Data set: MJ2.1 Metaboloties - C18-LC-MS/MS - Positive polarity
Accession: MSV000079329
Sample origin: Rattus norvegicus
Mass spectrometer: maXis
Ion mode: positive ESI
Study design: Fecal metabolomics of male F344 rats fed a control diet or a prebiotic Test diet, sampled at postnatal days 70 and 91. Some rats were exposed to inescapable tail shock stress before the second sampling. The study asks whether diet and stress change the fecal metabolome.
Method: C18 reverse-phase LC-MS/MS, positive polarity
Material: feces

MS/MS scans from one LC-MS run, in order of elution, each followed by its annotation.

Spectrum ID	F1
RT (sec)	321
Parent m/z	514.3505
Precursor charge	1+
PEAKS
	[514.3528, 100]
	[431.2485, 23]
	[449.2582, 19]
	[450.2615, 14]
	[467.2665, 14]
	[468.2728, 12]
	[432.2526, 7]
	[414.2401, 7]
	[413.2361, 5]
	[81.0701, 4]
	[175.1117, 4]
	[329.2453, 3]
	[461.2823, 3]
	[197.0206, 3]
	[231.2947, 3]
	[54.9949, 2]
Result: Unknown.

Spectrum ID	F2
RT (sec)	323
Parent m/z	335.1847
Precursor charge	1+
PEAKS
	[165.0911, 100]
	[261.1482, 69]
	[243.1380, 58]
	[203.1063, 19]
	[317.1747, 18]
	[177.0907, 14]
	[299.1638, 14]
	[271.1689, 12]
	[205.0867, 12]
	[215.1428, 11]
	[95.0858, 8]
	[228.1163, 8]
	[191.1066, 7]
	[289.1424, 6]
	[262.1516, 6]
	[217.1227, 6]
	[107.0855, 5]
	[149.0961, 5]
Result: Composition C19H27O5+; not identified further. Class: Benzopyrans. (p = 0.99).
Peaks: 95.0858 C7H11+; 107.0855 C8H11+; 149.0961 C10H13O+ loss of C9H14O4; 165.0911 C10H13O2+ loss of C9H14O3; 177.0907 C11H13O2+ loss of C8H14O3; 191.1066 C12H15O2+ loss of C7H12O3; 203.1063 C13H15O2+ loss of C6H12O3; 205.0867 C12H13O3+ loss of C7H14O2; 215.1428 C15H19O+ loss of C4H8O4; 217.1227 C14H17O2+ loss of C5H10O3; 243.1380 C16H19O2+ loss of C3H8O3; 261.1482 C16H21O3+ loss of C3H6O2; 271.1689 C18H23O2+ loss of CH2O2 + H2O; 289.1424 C17H21O4+ loss of C2H6O; 299.1638 C19H23O3+ loss of 2 H2O; 317.1747 C19H25O4+ loss of H2O

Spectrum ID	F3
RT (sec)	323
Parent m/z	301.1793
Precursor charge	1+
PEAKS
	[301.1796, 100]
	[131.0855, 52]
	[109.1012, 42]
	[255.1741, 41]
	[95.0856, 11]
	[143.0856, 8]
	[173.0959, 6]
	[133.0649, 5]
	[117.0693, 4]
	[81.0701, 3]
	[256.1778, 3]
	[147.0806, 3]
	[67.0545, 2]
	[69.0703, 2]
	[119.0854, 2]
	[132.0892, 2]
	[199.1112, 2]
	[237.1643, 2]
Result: Composition C19H25O3+; not identified further. (p = 1.00).
Peaks: 67.0545 C5H7+; 69.0703 C5H9+; 81.0701 C6H9+; 95.0856 C7H11+; 109.1012 C8H13+ loss of C11H12O3; 117.0693 C9H9+ loss of C10H16O3; 131.0855 C10H11+ loss of C9H14O3; 133.0649 C9H9O+ loss of C10H16O2; 143.0856 C11H11+ loss of C8H14O3; 147.0806 C10H11O+ loss of C9H14O2; 173.0959 C12H13O+ loss of C7H12O2; 255.1741 C18H23O+ loss of CH2O2; 301.1796 precursor

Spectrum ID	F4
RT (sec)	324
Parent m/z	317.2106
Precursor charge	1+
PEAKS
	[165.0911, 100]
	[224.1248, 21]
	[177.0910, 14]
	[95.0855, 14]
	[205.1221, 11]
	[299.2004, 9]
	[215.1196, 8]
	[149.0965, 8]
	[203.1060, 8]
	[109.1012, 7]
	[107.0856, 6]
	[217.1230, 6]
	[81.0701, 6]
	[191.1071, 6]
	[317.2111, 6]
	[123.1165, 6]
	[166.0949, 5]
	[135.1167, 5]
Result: Composition C20H29O3+; not identified further. (p = 0.99).
Peaks: 81.0701 C6H9+; 95.0855 C7H11+; 107.0856 C8H11+; 109.1012 C8H13+; 123.1165 C9H15+ loss of C11H14O3; 135.1167 C10H15+ loss of C10H14O3; 149.0965 C10H13O+ loss of C10H16O2; 165.0911 C10H13O2+ loss of C10H16O; 177.0910 C11H13O2+ loss of C9H16O; 191.1071 C12H15O2+ loss of C8H14O; 203.1060 C13H15O2+ loss of C7H14O; 205.1221 C13H17O2+ loss of C7H12O; 217.1230 C14H17O2+ loss of C6H12O; 299.2004 C20H27O2+ loss of H2O; 317.2111 precursor

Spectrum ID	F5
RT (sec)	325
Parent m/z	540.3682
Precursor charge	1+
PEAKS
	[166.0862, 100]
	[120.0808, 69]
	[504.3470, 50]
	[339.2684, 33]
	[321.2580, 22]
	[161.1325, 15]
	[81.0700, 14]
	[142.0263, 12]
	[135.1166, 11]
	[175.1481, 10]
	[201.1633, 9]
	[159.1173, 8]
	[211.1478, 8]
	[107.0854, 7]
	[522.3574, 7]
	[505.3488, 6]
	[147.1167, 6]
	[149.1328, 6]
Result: Phe-DCA, CC(CCC(=O)NC(Cc1ccccc1)C(=O)O)C1CCC2C3CCC4CC(O)CCC4(C)C3CC(O)C12C or a close isomer (C33H49NO5, [M+H]+). (p = 0.95).
Candidates for C33H49NO5 [M+H]+, with the chance of each: Phe-DCA, CC(CCC(=O)NC(Cc1ccccc1)C(=O)O)C1CCC2C3CCC4CC(O)CCC4(C)C3CC(O)C12C (0.36); Phenylalanine conjugated chenodeoxycholic acid, CC(CCC(=O)NC(Cc1ccccc1)C(=O)O)C1CCC2C3C(O)CC4CC(O)CCC4(C)C3CCC12C (0.04); other (0.60)
Peaks: 81.0700 C6H9+; 107.0854 C8H11+; 120.0808 C8H10N+; 135.1166 C10H15+; 142.0263 C6H6O4+•; 147.1167 C11H15+; 149.1328 C11H17+; 159.1173 C12H15+; 161.1325 C12H17+; 166.0862 C9H12NO2+; 175.1481 C13H19+; 201.1633 C15H21+; 211.1478 C16H19+; 321.2580 C24H33+; 339.2684 C24H35O+; 504.3470 C33H46NO3+ loss of 2 H2O; 522.3574 C33H48NO4+ loss of H2O

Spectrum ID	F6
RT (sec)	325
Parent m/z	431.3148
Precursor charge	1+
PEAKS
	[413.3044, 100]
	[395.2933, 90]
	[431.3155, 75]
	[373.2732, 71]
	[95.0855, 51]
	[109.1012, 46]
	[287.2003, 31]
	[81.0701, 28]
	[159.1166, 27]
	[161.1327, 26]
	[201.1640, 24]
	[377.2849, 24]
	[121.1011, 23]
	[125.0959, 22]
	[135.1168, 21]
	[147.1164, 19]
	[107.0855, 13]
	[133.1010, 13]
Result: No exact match. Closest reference: Muricholic acid, CC(CCC(=O)O)C1CCC2C3C(O)C(O)C4CC(O)CCC4(C)C3CCC12C ([M+H-2H2O]+ 373.2737), shifted by +58.0419 (+C3H6O). That gives C27H43O4+. Treat the relationship as a lead only.
Peaks: 81.0701 C6H9+; 95.0855 C7H11+; 107.0855 C8H11+; 109.1012 C8H13+; 121.1011 C9H13+; 125.0959 C8H13O+; 133.1010 C10H13+; 135.1168 C10H15+; 147.1164 C11H15+; 159.1166 C12H15+; 161.1327 C12H17+; 373.2732 C24H37O3+ loss of C3H6O; 377.2849 C27H37O+ loss of 3 H2O; 395.2933 C27H39O2+ loss of 2 H2O; 413.3044 C27H41O3+ loss of H2O; 431.3155 precursor

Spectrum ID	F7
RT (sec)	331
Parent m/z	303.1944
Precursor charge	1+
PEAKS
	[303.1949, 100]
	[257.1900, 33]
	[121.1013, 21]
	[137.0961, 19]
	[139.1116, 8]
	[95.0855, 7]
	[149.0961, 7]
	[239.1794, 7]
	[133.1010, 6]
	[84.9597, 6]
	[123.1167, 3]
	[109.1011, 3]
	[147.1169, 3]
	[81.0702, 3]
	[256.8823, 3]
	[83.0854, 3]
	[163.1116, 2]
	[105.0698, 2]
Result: Composition C19H27O3+; not identified further. (p = 1.00).
Peaks: 81.0702 C6H9+; 83.0854 C6H11+; 95.0855 C7H11+; 105.0698 C8H9+ loss of C11H18O3; 109.1011 C8H13+ loss of C11H14O3; 121.1013 C9H13+ loss of C10H14O3; 123.1167 C9H15+ loss of C10H12O3; 133.1010 C10H13+ loss of C9H14O3; 137.0961 C9H13O+ loss of C10H14O2; 139.1116 C9H15O+ loss of C10H12O2; 147.1169 C11H15+ loss of C8H12O3; 149.0961 C10H13O+ loss of C9H14O2; 163.1116 C11H15O+ loss of C8H12O2; 239.1794 C18H23+ loss of CH2O2 + H2O; 257.1900 C18H25O+ loss of CH2O2; 303.1949 precursor

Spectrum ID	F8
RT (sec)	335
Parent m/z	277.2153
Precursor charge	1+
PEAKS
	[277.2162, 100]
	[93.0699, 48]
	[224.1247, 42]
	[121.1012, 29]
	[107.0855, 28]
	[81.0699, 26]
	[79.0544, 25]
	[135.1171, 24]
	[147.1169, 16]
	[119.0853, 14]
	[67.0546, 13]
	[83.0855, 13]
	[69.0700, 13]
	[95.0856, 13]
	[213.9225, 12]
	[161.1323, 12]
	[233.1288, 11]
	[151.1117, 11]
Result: Composition C18H29O2+; not identified further. (p = 1.00).
Peaks: 67.0546 C5H7+; 69.0700 C5H9+; 79.0544 C6H7+ loss of C12H22O2; 81.0699 C6H9+ loss of C12H20O2; 83.0855 C6H11+ loss of C12H18O2; 93.0699 C7H9+ loss of C11H20O2; 95.0856 C7H11+ loss of C11H18O2; 107.0855 C8H11+ loss of C10H18O2; 119.0853 C9H11+ loss of C9H18O2; 121.1012 C9H13+ loss of C9H16O2; 135.1171 C10H15+ loss of C8H14O2; 147.1169 C11H15+ loss of C7H14O2; 151.1117 C10H15O+ loss of C8H14O; 161.1323 C12H17+ loss of C6H12O2; 277.2162 precursor

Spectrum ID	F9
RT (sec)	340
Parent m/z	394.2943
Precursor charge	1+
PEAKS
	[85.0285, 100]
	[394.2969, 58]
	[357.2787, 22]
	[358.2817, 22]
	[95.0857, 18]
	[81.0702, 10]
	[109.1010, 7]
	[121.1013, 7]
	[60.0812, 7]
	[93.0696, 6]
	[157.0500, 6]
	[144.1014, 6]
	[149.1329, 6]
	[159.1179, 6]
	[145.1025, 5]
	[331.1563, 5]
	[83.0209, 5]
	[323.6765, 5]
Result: Composition C23H40NO4+; not identified further. (p = 0.98).
Peaks: 60.0812 C3H10N+; 81.0702 C6H9+; 85.0285 C4H5O2+; 93.0696 C7H9+; 95.0857 C7H11+; 109.1010 C8H13+; 121.1013 C9H13+; 144.1014 C7H14NO2+; 149.1329 C11H17+; 157.0500 C7H9O4+; 394.2969 precursor

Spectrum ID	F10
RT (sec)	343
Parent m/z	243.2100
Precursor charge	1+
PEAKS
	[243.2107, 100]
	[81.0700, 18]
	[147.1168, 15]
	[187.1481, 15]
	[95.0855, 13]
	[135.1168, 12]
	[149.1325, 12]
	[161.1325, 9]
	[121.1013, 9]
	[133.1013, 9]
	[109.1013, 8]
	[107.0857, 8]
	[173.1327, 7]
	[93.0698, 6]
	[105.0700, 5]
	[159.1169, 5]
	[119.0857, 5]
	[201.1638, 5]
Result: Composition C18H27+; not identified further. (p = 1.00).
Peaks: 81.0700 C6H9+ loss of C12H18; 93.0698 C7H9+ loss of C11H18; 95.0855 C7H11+ loss of C11H16; 105.0700 C8H9+ loss of C10H18; 107.0857 C8H11+ loss of C10H16; 109.1013 C8H13+ loss of C10H14; 119.0857 C9H11+ loss of C9H16; 121.1013 C9H13+ loss of C9H14; 133.1013 C10H13+ loss of C8H14; 135.1168 C10H15+ loss of C8H12; 147.1168 C11H15+ loss of C7H12; 149.1325 C11H17+ loss of C7H10; 159.1169 C12H15+ loss of C6H12; 161.1325 C12H17+ loss of C6H10; 173.1327 C13H17+ loss of C5H10; 187.1481 C14H19+ loss of C4H8; 201.1638 C15H21+ loss of C3H6; 243.2107 precursor

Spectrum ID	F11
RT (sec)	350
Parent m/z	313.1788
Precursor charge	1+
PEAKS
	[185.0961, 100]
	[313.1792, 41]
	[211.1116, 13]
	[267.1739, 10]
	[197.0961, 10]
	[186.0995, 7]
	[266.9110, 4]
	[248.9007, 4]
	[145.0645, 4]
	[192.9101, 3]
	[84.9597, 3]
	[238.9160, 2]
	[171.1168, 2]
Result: Ion C20H25O3+, likely [M+H]+ of C20H24O3; structure open. (p = 0.96).
Candidates, with the chance of each: C=C(C)c1ccc2c(c1)C(=O)CC1C(C)(C(=O)O)CCCC21C as [M+H]+ (in silico) (0.15); 15-Hydroxy-7-oxodehydroabietic acid, CC(C)(O)c1ccc2c(c1)C(=O)CC1C(C)(C(=O)O)CCCC21C as [M+H-H2O]+ (0.03); other (0.82)
Peaks: 185.0961 C13H13O+ loss of C7H12O2; 197.0961 C14H13O+ loss of C6H12O2; 211.1116 C15H15O+ loss of C5H10O2; 267.1739 C19H23O+ loss of CH2O2; 313.1792 precursor

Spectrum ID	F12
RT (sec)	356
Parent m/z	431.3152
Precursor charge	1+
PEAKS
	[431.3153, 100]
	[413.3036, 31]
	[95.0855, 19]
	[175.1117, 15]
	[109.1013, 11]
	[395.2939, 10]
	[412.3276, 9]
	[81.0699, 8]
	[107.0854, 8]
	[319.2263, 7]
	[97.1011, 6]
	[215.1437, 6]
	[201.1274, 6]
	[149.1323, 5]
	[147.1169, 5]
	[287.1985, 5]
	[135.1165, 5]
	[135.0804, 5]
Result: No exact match. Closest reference: Deoxycholic acid, CC(CCC(=O)O)C1CCC2C3CCC4CC(O)CCC4(C)C3CC(O)C12C ([M+H-H2O]+ 375.2894), shifted by +56.0262 (+C3H4O). Ion formula C27H43O4+. The formula is firmer than the structure.
Peaks: 81.0699 C6H9+; 95.0855 C7H11+; 107.0854 C8H11+; 109.1013 C8H13+; 135.0804 C9H11O+; 135.1165 C10H15+; 147.1169 C11H15+; 149.1323 C11H17+; 175.1117 C12H15O+; 201.1274 C14H17O+; 215.1437 C15H19O+; 395.2939 C27H39O2+ loss of 2 H2O; 413.3036 C27H41O3+ loss of H2O; 431.3153 precursor
